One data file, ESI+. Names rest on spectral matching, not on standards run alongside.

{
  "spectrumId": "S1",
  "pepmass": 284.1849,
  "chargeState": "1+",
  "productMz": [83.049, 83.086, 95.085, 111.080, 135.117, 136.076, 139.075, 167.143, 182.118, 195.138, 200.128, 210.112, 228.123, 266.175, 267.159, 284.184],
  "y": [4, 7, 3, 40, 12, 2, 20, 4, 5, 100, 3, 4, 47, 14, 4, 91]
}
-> Composition C15H26NO4+; not identified further. Eluted at 3.0 min.
Assigned peaks: 83.086: C6H11+; 111.080: C7H11O+; 135.117: C10H15+; 139.075: C8H11O2+; 167.143: C11H19O+; 182.118: C10H16NO2+; 195.138: C12H19O2+ (loss of C3H7NO2); 210.112: C11H16NO3+ (loss of C4H10O); 228.123: C11H18NO4+ (loss of C4H8); 266.175: C15H24NO3+ (loss of H2O); 267.159: C15H23O4+ (loss of NH3); 284.184: C15H26NO4+ (precursor)

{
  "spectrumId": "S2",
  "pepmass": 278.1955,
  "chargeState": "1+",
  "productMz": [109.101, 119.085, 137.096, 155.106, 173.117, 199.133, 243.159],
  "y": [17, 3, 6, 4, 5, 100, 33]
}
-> Composition C13H28NO5+; not identified further. Eluted at 3.0 min.
Assigned peaks: 109.101: C8H13+; 137.096: C9H13O+; 173.117: C9H17O3+; 199.133: C11H19O3+ (loss of C2H9NO2); 243.159: C13H23O4+ (loss of H2O + NH3)

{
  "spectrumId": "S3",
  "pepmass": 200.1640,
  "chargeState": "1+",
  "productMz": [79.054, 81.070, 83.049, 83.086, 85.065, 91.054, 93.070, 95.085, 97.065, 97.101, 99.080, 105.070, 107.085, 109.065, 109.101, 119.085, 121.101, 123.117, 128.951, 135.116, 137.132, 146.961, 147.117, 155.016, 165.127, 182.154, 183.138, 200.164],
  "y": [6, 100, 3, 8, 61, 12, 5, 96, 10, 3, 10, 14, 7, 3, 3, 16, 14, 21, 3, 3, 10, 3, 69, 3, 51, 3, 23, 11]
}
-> Composition C11H22NO2+; not identified further. Eluted at 3.0 min.
Assigned peaks: 79.054: C6H7+; 81.070: C6H9+; 83.086: C6H11+; 85.065: C5H9O+; 91.054: C7H7+; 93.070: C7H9+; 95.085: C7H11+; 97.065: C6H9O+; 99.080: C6H11O+; 105.070: C8H9+ (loss of C3H13NO2); 107.085: C8H11+ (loss of C3H11NO2); 119.085: C9H11+ (loss of C2H11NO2); 121.101: C9H13+ (loss of C2H9NO2); 123.117: C9H15+ (loss of C2H7NO2); 137.132: C10H17+ (loss of CH5NO2); 147.117: C11H15+ (loss of 2 H2O + NH3); 165.127: C11H17O+ (loss of H2O + NH3); 183.138: C11H19O2+ (loss of NH3); 200.164: C11H22NO2+ (precursor)

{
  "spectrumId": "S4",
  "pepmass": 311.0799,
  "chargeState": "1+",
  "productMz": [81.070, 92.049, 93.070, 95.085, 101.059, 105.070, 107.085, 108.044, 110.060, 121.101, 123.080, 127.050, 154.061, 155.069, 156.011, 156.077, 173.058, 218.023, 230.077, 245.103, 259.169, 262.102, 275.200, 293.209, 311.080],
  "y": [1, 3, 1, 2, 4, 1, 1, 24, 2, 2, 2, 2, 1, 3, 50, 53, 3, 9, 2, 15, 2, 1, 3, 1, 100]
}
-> Neutral formula C12H14N4O4S ([M+H]+); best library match Sulfadimethoxine, SMILES COc1cc(NS(=O)(=O)c2ccc(N)cc2)nc(OC)n1. Eluted at 3.0 min.
Assigned peaks: 92.049: C6H6N+ (piece *c1ccc(N)cc1); 108.044: C6H6NO+; 110.060: C6H8NO+; 127.050: C5H7N2O2+; 154.061: C6H8N3O2+ (piece *Nc1cc(OC)nc(OC)n1); 156.011: C6H6NO2S+ (piece *S(=O)(=O)c1ccc(N)cc1); 156.077: C6H10N3O2+ (piece *Nc1cc(OC)nc(OC)n1); 218.023: C6H8N3O4S+ (piece *S(=O)(=O)Nc1cc(OC)nc(OC)n1); 245.103: C12H13N4O2+ (loss of H2O2S); 311.080: C12H15N4O4S+ (precursor)

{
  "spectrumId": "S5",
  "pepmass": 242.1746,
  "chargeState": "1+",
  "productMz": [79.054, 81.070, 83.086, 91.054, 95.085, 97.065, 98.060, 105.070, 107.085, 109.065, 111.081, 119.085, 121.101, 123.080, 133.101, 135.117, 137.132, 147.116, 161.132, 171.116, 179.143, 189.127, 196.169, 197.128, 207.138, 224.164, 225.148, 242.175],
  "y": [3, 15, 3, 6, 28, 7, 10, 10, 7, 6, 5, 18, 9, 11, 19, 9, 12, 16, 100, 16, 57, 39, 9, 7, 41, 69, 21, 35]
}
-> Composition C13H24NO3+; not identified further. Eluted at 3.0 min.
Assigned peaks: 81.070: C6H9+; 91.054: C7H7+; 95.085: C7H11+; 97.065: C6H9O+; 98.060: C5H8NO+; 105.070: C8H9+; 107.085: C8H11+; 109.065: C7H9O+; 111.081: C7H11O+; 119.085: C9H11+; 121.101: C9H13+; 123.080: C8H11O+; 133.101: C10H13+; 135.117: C10H15+; 137.132: C10H17+; 147.116: C11H15+ (loss of C2H9NO3); 161.132: C12H17+ (loss of CH7NO3); 171.116: C13H15+ (loss of H9NO3); 179.143: C12H19O+ (loss of CH5NO2); 189.127: C13H17O+ (loss of 2 H2O + NH3); 196.169: C12H22NO+ (loss of CH2O2); 207.138: C13H19O2+ (loss of H2O + NH3); 224.164: C13H22NO2+ (loss of H2O); 225.148: C13H21O3+ (loss of NH3); 242.175: C13H24NO3+ (precursor)

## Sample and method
Source: Homo sapiens
Mass spectrometer: Q Exactive
Study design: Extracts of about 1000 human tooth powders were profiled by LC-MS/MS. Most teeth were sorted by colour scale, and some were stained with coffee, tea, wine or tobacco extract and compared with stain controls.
Run details: method: C18 reverse phase, ESI positive, Q Exactive; clinical group: no disease reported; extract: methanol-water (1:1); material: tooth powder
Study: phase2 1000 teeth
Repository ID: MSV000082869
